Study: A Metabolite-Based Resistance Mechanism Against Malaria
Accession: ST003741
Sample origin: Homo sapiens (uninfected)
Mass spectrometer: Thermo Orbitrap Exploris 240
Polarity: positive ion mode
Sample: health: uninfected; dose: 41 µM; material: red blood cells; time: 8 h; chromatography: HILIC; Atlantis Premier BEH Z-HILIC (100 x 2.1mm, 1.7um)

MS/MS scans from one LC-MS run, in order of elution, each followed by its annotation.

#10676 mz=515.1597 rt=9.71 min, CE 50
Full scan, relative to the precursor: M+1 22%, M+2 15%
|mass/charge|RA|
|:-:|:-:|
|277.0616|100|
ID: Composition C16H36KN4O8S2+; not identified further. This ion alone may not settle the call. Confidence 0.98.

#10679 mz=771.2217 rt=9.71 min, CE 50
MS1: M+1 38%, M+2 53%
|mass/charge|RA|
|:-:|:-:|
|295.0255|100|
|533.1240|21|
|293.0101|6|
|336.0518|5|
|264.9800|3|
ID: Not annotated.

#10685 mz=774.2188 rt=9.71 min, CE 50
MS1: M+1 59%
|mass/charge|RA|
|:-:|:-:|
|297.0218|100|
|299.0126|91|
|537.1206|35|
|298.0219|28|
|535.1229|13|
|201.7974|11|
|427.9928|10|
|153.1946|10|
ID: Unassigned.

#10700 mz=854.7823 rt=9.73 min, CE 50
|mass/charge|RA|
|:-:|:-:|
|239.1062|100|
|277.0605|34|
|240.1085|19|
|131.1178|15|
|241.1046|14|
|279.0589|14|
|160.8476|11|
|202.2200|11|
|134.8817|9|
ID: Unassigned.

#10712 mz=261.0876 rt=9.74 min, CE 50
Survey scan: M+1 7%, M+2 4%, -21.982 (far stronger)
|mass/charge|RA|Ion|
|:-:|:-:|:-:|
|261.0879|100|C8H18N2NaO4S+ (precursor)|
|157.1334|9|C8H17N2O+|
|100.0758|3|C5H10NO+|
|84.0808|3|C5H10N+|
|174.0194|2|C4H9NNaO3S+ (loss of C4H9NO)|
|112.0994|1||
|128.0944|1||
|131.1181|1|C6H15N2O+|
|143.1185|1|C7H15N2O+|
|56.0493|1|C3H6N+|
|153.1005|1|C6H14N2NaO+|
ID: Best structure, with high confidence: 4-(2-Hydroxyethyl)-1-piperazineethanesulfonic acid, O=S(=O)(O)CCN1CCN(CCO)CC1 (C8H18N2O4S, [M+Na]+). Class: Diazinanes. Confidence 0.98.
Chance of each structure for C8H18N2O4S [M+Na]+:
  4-(2-Hydroxyethyl)-1-piperazineethanesulfonic acid, O=S(=O)(O)CCN1CCN(CCO)CC1 98%
  not listed 2%
